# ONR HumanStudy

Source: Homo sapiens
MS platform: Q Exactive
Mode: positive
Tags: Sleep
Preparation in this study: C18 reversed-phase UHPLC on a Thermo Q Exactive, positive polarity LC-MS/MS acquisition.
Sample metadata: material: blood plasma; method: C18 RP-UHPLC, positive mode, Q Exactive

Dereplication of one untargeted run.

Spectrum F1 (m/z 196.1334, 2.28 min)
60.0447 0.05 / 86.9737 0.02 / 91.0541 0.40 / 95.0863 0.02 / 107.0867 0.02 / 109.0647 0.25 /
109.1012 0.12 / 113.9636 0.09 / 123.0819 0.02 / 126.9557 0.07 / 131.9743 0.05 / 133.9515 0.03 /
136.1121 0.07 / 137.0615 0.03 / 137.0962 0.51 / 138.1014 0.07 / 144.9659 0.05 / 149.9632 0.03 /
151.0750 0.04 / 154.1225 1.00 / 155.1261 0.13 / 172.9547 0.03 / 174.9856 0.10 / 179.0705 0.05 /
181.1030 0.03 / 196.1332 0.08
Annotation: Ion formula C11H18NO2+; adduct and structure open.
Peak formulas, by exact mass: 60.0447 C2H6NO+; 91.0541 C7H7+; 109.0647 C7H9O+; 109.1012 C8H13+; 136.1121 C9H14N+; 137.0962 C9H13O+; 151.0750 C9H11O2+; 154.1225 C9H16NO+; 196.1332 C11H18NO2+ (precursor)

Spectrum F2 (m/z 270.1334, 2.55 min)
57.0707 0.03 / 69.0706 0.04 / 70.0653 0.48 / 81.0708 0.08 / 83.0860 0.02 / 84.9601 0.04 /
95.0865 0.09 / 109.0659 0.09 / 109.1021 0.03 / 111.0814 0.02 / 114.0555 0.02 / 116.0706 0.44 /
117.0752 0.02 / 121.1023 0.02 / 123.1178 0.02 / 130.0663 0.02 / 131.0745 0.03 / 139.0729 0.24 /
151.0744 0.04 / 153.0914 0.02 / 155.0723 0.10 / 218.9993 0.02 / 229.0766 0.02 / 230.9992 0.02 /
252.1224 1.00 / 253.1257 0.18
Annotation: Likely formula C13H19NO5 ([M+H]+, ion C13H20NO5+). Likely class: Carboxylic acids and derivatives.
Structure candidates for C13H19NO5 [M+H]+, most likely first: O=C(O)C1CCCCC1C(=O)N1CCCC1C(=O)O (in silico) (0.18); not listed (0.82)
Peak formulas, by exact mass: 70.0653 C4H8N+; 81.0708 C6H9+; 95.0865 C7H11+; 116.0706 C5H10NO2+; 252.1224 C13H18NO4+

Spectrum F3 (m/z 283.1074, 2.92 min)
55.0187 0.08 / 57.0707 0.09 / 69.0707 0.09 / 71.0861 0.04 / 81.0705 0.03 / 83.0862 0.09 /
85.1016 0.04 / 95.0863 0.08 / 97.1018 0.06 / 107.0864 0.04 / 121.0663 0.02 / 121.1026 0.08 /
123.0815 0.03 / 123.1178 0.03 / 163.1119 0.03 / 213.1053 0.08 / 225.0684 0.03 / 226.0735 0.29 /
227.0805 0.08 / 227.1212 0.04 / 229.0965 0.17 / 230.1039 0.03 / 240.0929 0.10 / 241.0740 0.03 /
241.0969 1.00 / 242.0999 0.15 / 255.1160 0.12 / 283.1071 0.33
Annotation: Ion formula C16H15N2O3+; adduct and structure open. Another ion of the same compound would help confirm this.
Peak formulas, by exact mass: 55.0187 C3H3O+; 57.0707 C4H9+; 69.0707 C5H9+; 107.0864 C8H11+; 226.0735 C13H10N2O2+•; 227.0805 C13H11N2O2+; 229.0965 C13H13N2O2+; 241.0969 C14H13N2O2+; 283.1071 C16H15N2O3+ (precursor)

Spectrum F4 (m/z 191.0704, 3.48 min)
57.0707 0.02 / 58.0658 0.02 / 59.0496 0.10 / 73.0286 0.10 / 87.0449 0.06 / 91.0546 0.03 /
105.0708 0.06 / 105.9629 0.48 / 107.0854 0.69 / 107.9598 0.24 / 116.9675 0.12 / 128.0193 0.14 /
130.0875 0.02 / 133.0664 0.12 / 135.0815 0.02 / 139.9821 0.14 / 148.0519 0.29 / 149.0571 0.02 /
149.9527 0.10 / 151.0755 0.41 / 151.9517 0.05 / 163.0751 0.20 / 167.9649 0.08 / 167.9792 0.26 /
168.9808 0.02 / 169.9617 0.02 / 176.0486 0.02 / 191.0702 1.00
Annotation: Ion formula C11H11O3+; adduct and structure open.
Peak formulas, by exact mass: 59.0496 C3H7O+; 73.0286 C3H5O2+; 87.0449 C4H7O2+; 91.0546 C7H7+; 105.0708 C8H9+; 107.0854 C8H11+; 148.0519 C9H8O2+•; 163.0751 C10H11O2+; 191.0702 C11H11O3+ (precursor)

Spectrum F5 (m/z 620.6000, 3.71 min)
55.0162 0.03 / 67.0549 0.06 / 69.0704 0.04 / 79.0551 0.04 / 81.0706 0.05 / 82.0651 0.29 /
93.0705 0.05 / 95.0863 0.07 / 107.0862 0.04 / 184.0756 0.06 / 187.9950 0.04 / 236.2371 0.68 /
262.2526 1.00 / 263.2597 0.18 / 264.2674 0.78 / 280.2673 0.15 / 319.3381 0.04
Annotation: Likely formula C40H77NO3 ([M+H]+, ion C40H78NO3+).
Peak formulas, by exact mass: 67.0549 C5H7+; 79.0551 C6H7+; 81.0706 C6H9+; 82.0651 C5H8N+; 93.0705 C7H9+; 95.0863 C7H11+; 107.0862 C8H11+; 236.2371 C16H30N+; 262.2526 C18H32N+; 264.2674 C18H34N+

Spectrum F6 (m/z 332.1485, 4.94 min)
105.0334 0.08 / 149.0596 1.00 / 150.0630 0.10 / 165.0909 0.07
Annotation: Diethylene glycol dibenzoate, O=C(OCCOCCOC(=O)c1ccccc1)c1ccccc1; C18H18O5, [M+NH4]+. No standard was run. Likely class: Benzene and substituted derivatives.
Structure candidates for C18H18O5 [M+NH4]+, most likely first: Diethylene glycol dibenzoate, O=C(OCCOCCOC(=O)c1ccccc1)c1ccccc1 (0.97); not listed (0.03)
Peak formulas, by exact mass: 105.0334 C7H5O+ benzoyl; 149.0596 C9H9O2+ (*CCOC(=O)c1ccccc1); 165.0909 C10H13O2+

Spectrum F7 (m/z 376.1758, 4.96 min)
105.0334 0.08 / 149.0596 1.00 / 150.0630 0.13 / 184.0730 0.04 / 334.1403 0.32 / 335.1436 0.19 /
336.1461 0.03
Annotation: Triethylene glycol dibenzoate, O=C(OCCOCCOCCOC(=O)c1ccccc1)c1ccccc1; C20H22O6, [M+NH4]+. No standard was run. Likely class: Benzene and substituted derivatives.
Structure candidates for C20H22O6 [M+NH4]+, most likely first: Triethylene glycol dibenzoate, O=C(OCCOCCOCCOC(=O)c1ccccc1)c1ccccc1 (0.92); not listed (0.08)
Peak formulas, by exact mass: 105.0334 C7H5O+ benzoyl; 149.0596 C9H9O2+ (*CCOC(=O)c1ccccc1); 334.1403 C18H22O6+•

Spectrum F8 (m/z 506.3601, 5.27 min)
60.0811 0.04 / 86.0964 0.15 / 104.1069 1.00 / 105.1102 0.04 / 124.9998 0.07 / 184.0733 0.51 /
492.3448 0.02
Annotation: Lipid LPC O-18:2 (C26H52NO6P, [M+H]+); chains and positions are not fixed.
Peak formulas, by exact mass: 60.0811 C3H10N+; 86.0964 C5H12N+; 104.1069 C5H14NO+; 124.9998 C2H6O4P+; 184.0733 C5H15NO4P+

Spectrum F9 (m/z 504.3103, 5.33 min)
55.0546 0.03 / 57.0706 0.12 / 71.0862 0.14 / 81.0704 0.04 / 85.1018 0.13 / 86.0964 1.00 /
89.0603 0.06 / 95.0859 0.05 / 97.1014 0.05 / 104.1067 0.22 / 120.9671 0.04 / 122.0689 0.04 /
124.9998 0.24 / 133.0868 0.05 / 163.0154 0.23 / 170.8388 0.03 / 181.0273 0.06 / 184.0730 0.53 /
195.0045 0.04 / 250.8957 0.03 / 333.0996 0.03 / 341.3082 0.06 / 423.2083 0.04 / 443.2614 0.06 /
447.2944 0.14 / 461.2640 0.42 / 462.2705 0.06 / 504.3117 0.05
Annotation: lysophosphatidylcholine; LPC 17:3; C25H46NO7P; [M+H]+. The chain is known only by its carbons and double bonds.
Peak formulas, by exact mass: 57.0706 C4H9+; 71.0862 C5H11+; 81.0704 C6H9+; 85.1018 C6H13+; 86.0964 C5H12N+; 95.0859 C7H11+; 97.1014 C7H13+; 104.1067 C5H14NO+; 124.9998 C2H6O4P+; 163.0154 C5H8O4P+; 184.0730 C5H15NO4P+; 461.2640 C23H42O7P+; 504.3117 C25H47NO7P+ (precursor)

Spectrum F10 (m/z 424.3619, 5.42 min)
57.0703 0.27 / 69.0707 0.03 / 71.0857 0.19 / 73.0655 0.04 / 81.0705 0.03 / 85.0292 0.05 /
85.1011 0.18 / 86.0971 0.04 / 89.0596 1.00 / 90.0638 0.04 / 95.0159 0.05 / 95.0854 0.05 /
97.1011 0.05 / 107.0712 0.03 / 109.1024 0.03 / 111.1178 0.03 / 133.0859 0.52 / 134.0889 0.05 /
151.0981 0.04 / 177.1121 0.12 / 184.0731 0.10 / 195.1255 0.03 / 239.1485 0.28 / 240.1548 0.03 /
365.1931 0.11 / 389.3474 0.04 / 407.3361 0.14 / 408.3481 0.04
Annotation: Ion formula C22H50NO6+; adduct and structure open. Likely class: Organooxygen compounds.
Peak formulas, by exact mass: 57.0703 C4H9+; 71.0857 C5H11+; 73.0655 C4H9O+; 85.0292 C4H5O2+; 85.1011 C6H13+; 95.0854 C7H11+; 97.1011 C7H13+; 239.1485 C10H23O6+; 407.3361 C22H47O6+

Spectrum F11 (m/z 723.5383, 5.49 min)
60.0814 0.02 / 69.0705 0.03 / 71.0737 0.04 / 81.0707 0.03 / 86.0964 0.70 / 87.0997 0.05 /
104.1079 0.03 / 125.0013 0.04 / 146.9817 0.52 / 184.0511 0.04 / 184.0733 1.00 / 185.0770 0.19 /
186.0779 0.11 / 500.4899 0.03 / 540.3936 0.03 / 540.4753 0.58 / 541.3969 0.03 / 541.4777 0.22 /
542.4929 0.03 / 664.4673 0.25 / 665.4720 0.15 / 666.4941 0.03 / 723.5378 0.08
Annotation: Ion formula C39H77N2NaO6P+; adduct and structure open. Likely class: Sphingolipids.
Peak formulas, by exact mass: 86.0964 C5H12N+; 146.9817 C2H5NaO4P+; 664.4673 C36H68NNaO6P+; 723.5378 C39H77N2NaO6P+ (precursor)

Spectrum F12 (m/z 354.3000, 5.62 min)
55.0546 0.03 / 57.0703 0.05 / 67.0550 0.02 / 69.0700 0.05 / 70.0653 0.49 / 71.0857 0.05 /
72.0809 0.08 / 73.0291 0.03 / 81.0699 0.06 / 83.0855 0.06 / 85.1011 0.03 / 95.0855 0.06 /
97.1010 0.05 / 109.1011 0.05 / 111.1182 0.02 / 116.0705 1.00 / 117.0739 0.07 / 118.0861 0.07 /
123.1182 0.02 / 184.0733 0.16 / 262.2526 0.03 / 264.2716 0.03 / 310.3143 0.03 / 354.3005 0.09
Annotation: Ion formula C21H40NO3+; adduct and structure open.
Peak formulas, by exact mass: 57.0703 C4H9+; 69.0700 C5H9+; 70.0653 C4H8N+; 71.0857 C5H11+; 72.0809 C4H10N+; 81.0699 C6H9+; 83.0855 C6H11+; 95.0855 C7H11+; 97.1010 C7H13+; 109.1011 C8H13+; 116.0705 C5H10NO2+; 118.0861 C5H12NO2+; 354.3005 C21H40NO3+ (precursor)

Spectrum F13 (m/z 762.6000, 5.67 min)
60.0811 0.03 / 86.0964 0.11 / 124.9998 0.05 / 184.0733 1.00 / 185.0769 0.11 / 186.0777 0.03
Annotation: [M+H]+ of PC 34:0, C42H84NO8P (rule-based lipid annotation).
Peak formulas, by exact mass: 86.0964 C5H12N+; 124.9998 C2H6O4P+; 184.0733 C5H15NO4P+

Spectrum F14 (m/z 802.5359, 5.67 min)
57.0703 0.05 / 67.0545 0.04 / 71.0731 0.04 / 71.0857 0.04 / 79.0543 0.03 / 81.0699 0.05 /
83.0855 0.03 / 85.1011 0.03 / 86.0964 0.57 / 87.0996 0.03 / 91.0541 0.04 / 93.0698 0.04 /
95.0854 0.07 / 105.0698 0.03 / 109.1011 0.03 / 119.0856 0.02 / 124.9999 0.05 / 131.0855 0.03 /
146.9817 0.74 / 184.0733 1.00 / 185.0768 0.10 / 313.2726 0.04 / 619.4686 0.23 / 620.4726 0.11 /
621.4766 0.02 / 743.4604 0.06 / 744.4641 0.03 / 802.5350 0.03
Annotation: Ion formula C44H78NNaO8P+; adduct and structure open. Likely class: Glycerophospholipids.
Peak formulas, by exact mass: 57.0703 C4H9+; 67.0545 C5H7+; 71.0857 C5H11+; 81.0699 C6H9+; 86.0964 C5H12N+; 91.0541 C7H7+; 95.0854 C7H11+; 146.9817 C2H5NaO4P+; 743.4604 C41H69NaO8P+; 802.5350 C44H78NNaO8P+ (precursor)

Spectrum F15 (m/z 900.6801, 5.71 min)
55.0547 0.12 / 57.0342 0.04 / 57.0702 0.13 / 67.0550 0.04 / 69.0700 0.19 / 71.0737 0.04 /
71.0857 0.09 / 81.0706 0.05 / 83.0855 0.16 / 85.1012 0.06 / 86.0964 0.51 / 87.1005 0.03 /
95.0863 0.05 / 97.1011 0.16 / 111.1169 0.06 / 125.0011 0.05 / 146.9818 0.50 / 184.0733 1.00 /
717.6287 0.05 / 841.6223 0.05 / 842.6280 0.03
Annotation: Ion formula C52H96NNaO7P+; adduct and structure open. Another ion of the same compound would help confirm this.
Peak formulas, by exact mass: 55.0547 C4H7+; 57.0702 C4H9+; 69.0700 C5H9+; 71.0857 C5H11+; 81.0706 C6H9+; 83.0855 C6H11+; 85.1012 C6H13+; 86.0964 C5H12N+; 95.0863 C7H11+; 97.1011 C7H13+; 111.1169 C8H15+; 146.9818 C2H5NaO4P+

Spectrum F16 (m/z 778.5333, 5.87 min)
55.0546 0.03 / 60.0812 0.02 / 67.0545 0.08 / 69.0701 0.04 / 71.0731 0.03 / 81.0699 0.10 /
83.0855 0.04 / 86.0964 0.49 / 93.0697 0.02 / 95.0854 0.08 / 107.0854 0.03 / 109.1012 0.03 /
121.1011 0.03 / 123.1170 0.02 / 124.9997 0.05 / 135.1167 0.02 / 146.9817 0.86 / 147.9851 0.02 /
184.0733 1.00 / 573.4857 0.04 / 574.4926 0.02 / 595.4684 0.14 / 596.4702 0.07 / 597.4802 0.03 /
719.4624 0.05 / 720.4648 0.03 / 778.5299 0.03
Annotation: Ion formula C42H78NNaO8P+; adduct and structure open. Likely class: Glycerophospholipids.
Peak formulas, by exact mass: 67.0545 C5H7+; 69.0701 C5H9+; 81.0699 C6H9+; 83.0855 C6H11+; 86.0964 C5H12N+; 95.0854 C7H11+; 146.9817 C2H5NaO4P+; 719.4624 C39H69NaO8P+; 778.5299 C42H78NNaO8P+ (precursor)

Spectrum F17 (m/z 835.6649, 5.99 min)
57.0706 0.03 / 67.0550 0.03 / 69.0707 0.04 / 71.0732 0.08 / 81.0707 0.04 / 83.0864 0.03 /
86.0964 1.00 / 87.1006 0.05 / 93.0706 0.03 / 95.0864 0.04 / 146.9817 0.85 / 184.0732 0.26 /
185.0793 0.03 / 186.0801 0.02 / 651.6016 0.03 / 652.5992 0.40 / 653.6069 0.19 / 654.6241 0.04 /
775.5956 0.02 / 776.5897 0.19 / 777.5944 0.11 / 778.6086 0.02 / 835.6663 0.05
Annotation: Ion formula C47H93N2NaO6P+; adduct and structure open. Likely class: Sphingolipids.
Peak formulas, by exact mass: 86.0964 C5H12N+; 146.9817 C2H5NaO4P+; 776.5897 C44H84NNaO6P+; 835.6663 C47H93N2NaO6P+ (precursor)

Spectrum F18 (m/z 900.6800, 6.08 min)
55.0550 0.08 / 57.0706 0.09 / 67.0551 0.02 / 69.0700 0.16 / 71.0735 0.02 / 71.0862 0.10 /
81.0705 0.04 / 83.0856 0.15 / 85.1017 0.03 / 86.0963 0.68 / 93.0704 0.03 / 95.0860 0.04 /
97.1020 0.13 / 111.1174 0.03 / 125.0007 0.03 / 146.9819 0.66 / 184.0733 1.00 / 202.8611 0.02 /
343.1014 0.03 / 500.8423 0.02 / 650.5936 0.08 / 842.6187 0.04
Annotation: Ion formula C52H96NNaO7P+; adduct and structure open. Likely class: Glycerophospholipids. Another ion of the same compound would help confirm this.
Peak formulas, by exact mass: 55.0550 C4H7+; 57.0706 C4H9+; 69.0700 C5H9+; 71.0862 C5H11+; 83.0856 C6H11+; 86.0963 C5H12N+; 97.1020 C7H13+; 146.9819 C2H5NaO4P+

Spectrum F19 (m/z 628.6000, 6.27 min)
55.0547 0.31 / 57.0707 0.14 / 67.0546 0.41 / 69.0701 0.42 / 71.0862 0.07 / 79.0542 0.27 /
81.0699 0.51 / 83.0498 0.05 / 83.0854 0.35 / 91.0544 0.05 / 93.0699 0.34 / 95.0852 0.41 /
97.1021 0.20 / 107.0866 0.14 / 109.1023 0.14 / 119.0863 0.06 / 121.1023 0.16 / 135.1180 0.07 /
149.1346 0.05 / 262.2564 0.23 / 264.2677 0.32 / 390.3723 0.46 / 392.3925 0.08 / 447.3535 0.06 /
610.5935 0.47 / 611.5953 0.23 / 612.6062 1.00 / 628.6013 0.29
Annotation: Fragments are those of a ceramide. Mass fits Cer 18:1;O2/24:2, C42H79NO3, as [M+H-H2O]+. Double-bond positions are not determined.
Peak formulas, by exact mass: 55.0547 C4H7+; 57.0707 C4H9+; 67.0546 C5H7+; 69.0701 C5H9+; 71.0862 C5H11+; 79.0542 C6H7+; 81.0699 C6H9+; 83.0498 C5H7O+; 83.0854 C6H11+; 91.0544 C7H7+; 93.0699 C7H9+; 95.0852 C7H11+; 97.1021 C7H13+; 119.0863 C9H11+; 264.2677 C18H34N+; 390.3723 C26H48NO+; 610.5935 C42H76NO+; 628.6013 C42H78NO2+ (precursor)

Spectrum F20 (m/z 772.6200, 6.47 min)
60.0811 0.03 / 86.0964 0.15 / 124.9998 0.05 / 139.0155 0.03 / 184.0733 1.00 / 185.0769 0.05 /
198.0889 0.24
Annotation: Level 3: PC O-36:2 | C44H86NO7P | [M+H]+. Sum composition; the individual chains are not resolved.
Peak formulas, by exact mass: 86.0964 C5H12N+; 124.9998 C2H6O4P+; 184.0733 C5H15NO4P+; 198.0889 C6H17NO4P+

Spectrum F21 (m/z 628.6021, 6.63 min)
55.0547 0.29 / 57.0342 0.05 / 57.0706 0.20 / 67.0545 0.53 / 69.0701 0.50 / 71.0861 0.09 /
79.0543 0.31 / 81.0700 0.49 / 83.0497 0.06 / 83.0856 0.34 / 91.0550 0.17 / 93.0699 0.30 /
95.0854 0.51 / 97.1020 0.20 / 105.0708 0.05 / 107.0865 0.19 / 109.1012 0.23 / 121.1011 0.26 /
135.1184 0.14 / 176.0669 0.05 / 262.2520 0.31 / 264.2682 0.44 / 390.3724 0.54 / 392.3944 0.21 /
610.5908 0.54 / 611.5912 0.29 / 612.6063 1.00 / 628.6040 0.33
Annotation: Lipid: Cer 42:3;O2 (C42H79NO3, [M+H-H2O]+). Sum composition; the individual chains are not resolved.
Peak formulas, by exact mass: 55.0547 C4H7+; 57.0342 C3H5O+; 57.0706 C4H9+; 67.0545 C5H7+; 69.0701 C5H9+; 71.0861 C5H11+; 79.0543 C6H7+; 81.0700 C6H9+; 83.0497 C5H7O+; 83.0856 C6H11+; 91.0550 C7H7+; 93.0699 C7H9+; 95.0854 C7H11+; 97.1020 C7H13+; 109.1012 C8H13+; 121.1011 C9H13+; 262.2520 C18H32N+; 264.2682 C18H34N+; 390.3724 C26H48NO+; 610.5908 C42H76NO+; 628.6040 C42H78NO2+ (precursor)

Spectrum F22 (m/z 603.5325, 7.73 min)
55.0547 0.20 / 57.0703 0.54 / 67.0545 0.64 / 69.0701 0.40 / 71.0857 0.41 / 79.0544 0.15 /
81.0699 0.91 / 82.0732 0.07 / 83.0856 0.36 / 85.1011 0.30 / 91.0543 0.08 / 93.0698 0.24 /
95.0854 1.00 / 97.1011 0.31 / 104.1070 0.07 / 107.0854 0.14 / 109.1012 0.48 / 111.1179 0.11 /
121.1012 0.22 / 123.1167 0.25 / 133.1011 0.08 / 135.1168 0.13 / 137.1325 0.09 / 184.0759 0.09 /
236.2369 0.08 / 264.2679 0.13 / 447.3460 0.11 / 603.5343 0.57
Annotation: Likely formula C39H72O5 ([M+H-H2O]+, ion C39H71O4+). Likely class: Glycerolipids.
Peak formulas, by exact mass: 55.0547 C4H7+; 57.0703 C4H9+; 67.0545 C5H7+; 69.0701 C5H9+; 71.0857 C5H11+; 79.0544 C6H7+; 81.0699 C6H9+; 83.0856 C6H11+; 85.1011 C6H13+; 91.0543 C7H7+; 93.0698 C7H9+; 95.0854 C7H11+; 97.1011 C7H13+; 107.0854 C8H11+; 109.1012 C8H13+; 121.1012 C9H13+; 123.1167 C9H15+; 133.1011 C10H13+; 135.1168 C10H15+; 137.1325 C10H17+; 447.3460 C28H47O4+; 603.5343 C39H71O4+ (precursor)

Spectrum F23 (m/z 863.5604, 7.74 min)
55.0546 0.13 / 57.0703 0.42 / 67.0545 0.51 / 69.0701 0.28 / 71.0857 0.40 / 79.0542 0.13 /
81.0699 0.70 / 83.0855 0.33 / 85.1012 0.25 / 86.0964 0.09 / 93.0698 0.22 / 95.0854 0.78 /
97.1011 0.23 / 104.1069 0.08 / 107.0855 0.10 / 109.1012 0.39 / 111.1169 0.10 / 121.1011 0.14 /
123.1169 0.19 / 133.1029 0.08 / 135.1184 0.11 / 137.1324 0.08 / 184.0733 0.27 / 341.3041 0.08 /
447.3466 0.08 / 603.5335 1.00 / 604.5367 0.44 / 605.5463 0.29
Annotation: Likely formula C45H83O13P ([M+H]+, ion C45H84O13P+). Likely class: Glycerophospholipids.
Peak formulas, by exact mass: 55.0546 C4H7+; 57.0703 C4H9+; 67.0545 C5H7+; 69.0701 C5H9+; 71.0857 C5H11+; 79.0542 C6H7+; 81.0699 C6H9+; 83.0855 C6H11+; 85.1012 C6H13+; 93.0698 C7H9+; 95.0854 C7H11+; 97.1011 C7H13+; 107.0855 C8H11+; 109.1012 C8H13+; 111.1169 C8H15+; 121.1011 C9H13+; 123.1169 C9H15+; 137.1324 C10H17+; 184.0733 C9H12O4+•; 341.3041 C21H41O3+; 447.3466 C28H47O4+; 603.5335 C39H71O4+
